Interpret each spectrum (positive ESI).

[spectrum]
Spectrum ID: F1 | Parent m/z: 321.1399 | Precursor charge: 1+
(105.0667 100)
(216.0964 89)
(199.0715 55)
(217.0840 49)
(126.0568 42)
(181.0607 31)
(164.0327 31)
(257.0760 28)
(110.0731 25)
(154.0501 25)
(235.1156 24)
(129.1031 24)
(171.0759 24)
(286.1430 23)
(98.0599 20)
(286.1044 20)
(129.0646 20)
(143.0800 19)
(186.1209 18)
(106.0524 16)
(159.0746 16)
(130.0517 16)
C11H21N4O7+; most likely C11H20N4O7 as [M+H]+. No structure assigned. Likely class: Polypeptides. Eluted at 57 s.
Assigned peaks: 98.0599 C5H8NO+; 105.0667 C3H9N2O2+; 106.0524 C6H6N2+•; 129.1031 C6H13N2O+; 130.0517 C8H6N2+•; 154.0501 C7H8NO3+; 171.0759 C7H11N2O3+; 181.0607 C8H9N2O3+; 199.0715 C8H11N2O4+; 257.0760 C10H13N2O6+ (loss of CH8N2O); 286.1044 C11H16N3O6+ (loss of H2O + NH3)
Chance of each structure for C11H20N4O7 [M+H]+: Ser-Gln-Ser, NC(=O)CCC(NC(=O)C(N)CO)C(=O)NC(CO)C(=O)O 35%; none of these 65%

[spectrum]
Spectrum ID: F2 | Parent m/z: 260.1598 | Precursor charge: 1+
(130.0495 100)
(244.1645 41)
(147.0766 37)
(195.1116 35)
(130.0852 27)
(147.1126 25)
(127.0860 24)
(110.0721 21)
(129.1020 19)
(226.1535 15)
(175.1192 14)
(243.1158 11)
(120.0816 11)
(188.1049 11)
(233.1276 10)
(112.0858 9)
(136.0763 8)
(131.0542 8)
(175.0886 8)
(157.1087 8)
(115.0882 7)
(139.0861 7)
C11H22N3O4+; most likely C11H21N3O4 as [M+H]+. No structure assigned. Likely class: Carboxylic acids and derivatives. Eluted at 74 s.
Assigned peaks: 110.0721 C5H8N3+; 120.0816 C8H10N+; 127.0860 C6H11N2O+; 129.1020 C6H13N2O+; 130.0495 C5H8NO3+; 136.0763 C8H10NO+; 139.0861 C7H11N2O+; 147.0766 C5H11N2O3+; 147.1126 C6H15N2O2+

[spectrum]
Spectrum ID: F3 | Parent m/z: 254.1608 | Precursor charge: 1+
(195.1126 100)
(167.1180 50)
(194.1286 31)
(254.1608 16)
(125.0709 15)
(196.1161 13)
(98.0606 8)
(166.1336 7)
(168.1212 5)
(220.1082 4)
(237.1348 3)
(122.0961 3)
The ion is C11H20N5O2+. Likely class: Carboxylic acids and derivatives. Eluted at 95 s.
Assigned peaks: 98.0606 C5H8NO+; 125.0709 C6H9N2O+; 166.1336 C9H16N3+ (loss of C2H4N2O2); 167.1180 C9H15N2O+ (loss of C2H5N3O); 194.1286 C10H16N3O+ (loss of CH4N2O); 195.1126 C10H15N2O2+ (loss of CH5N3); 254.1608 C11H20N5O2+ precursor

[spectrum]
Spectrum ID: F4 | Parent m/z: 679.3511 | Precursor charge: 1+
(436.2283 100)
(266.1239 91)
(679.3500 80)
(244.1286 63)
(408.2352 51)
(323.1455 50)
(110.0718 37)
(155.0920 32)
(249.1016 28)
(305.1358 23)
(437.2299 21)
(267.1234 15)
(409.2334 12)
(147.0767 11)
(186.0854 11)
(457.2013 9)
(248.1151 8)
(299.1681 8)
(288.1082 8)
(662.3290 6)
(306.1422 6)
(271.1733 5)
C29H47N10O9+; most likely C29H46N10O9 as [M+H]+. No structure assigned. Eluted at 205 s.
Assigned peaks: 110.0718 C5H8N3+; 147.0767 C5H11N2O3+; 155.0920 C6H11N4O+; 244.1286 C10H18N3O4+; 248.1151 C11H14N5O2+; 249.1016 C16H13N2O+; 662.3290 C29H44N9O9+ (loss of NH3); 679.3500 C29H47N10O9+ precursor
Chance of each structure for C29H46N10O9 [M+H]+: CC(C)CC(NC(=O)CNC(=O)C(CCC(N)=O)NC(=O)C(N)Cc1cnc[nH]1)C(=O)N1CCCC1C(=O)NC(CCC(N)=O)C(=O)O 46%; CCC(C)C(NC(=O)CNC(=O)C(CCC(N)=O)NC(=O)C(N)Cc1cnc[nH]1)C(=O)N1CCCC1C(=O)NC(CCC(N)=O)C(=O)O (in silico) 5%; none of these 49%

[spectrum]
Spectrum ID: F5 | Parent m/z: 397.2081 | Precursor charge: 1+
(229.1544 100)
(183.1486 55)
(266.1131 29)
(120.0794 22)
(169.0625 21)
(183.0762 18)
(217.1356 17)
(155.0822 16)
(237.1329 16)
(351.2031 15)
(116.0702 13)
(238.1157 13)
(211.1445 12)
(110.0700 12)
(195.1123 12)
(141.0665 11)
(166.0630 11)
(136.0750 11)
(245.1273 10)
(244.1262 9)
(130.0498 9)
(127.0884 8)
C18H29N4O6+; most likely C18H28N4O6 as [M+H]+. No structure assigned. Likely class: Polypeptides. Eluted at 290 s.
Assigned peaks: 116.0702 C5H10NO2+; 130.0498 C5H8NO3+; 136.0750 C8H10NO+; 141.0665 C6H9N2O2+; 155.0822 C7H11N2O2+; 166.0630 C9H10O3+•; 183.0762 C8H11N2O3+; 183.1486 C10H19N2O+; 195.1123 C10H15N2O2+; 211.1445 C11H19N2O2+; 229.1544 C11H21N2O3+; 237.1329 C10H21O6+; 266.1131 C12H16N3O4+; 351.2031 C17H27N4O4+ (loss of CH2O2)
Chance of each structure for C18H28N4O6 [M+H]+: CCC(C)C(NC(=O)C1CCCN1C(=O)CNC(=O)C1CCC(=O)N1)C(=O)O (in silico) 12%; CC(C)CC(NC(=O)C1CCCN1C(=O)CNC(=O)C1CCC(=O)N1)C(=O)O (in silico) 6%; none of these 82%

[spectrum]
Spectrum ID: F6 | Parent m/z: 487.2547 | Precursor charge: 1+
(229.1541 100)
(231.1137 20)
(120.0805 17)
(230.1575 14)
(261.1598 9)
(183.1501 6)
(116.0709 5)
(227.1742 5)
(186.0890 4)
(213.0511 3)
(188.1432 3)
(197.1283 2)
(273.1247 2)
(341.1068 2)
The ion is C25H35N4O6+. Eluted at 355 s.
Assigned peaks: 116.0709 C5H10NO2+; 120.0805 C8H10N+; 183.1501 C10H19N2O+; 229.1541 C11H21N2O3+; 231.1137 C13H15N2O2+; 261.1598 C15H21N2O2+

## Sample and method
Organism or sample type: Staphylococcus aureus
Acquired on: maXis
Preparation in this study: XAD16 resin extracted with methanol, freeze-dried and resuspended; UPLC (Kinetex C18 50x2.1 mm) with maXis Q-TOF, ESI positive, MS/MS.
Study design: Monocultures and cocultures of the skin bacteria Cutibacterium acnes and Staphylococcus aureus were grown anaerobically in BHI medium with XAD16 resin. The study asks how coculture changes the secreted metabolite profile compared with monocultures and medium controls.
Material: culture XAD16 extract
Medium: BHI with XAD16
Treatment: monoculture
Setting: anaerobic
Method: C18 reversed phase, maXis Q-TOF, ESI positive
Extract: methanol-water (4:1)
Strain: JE2
Study: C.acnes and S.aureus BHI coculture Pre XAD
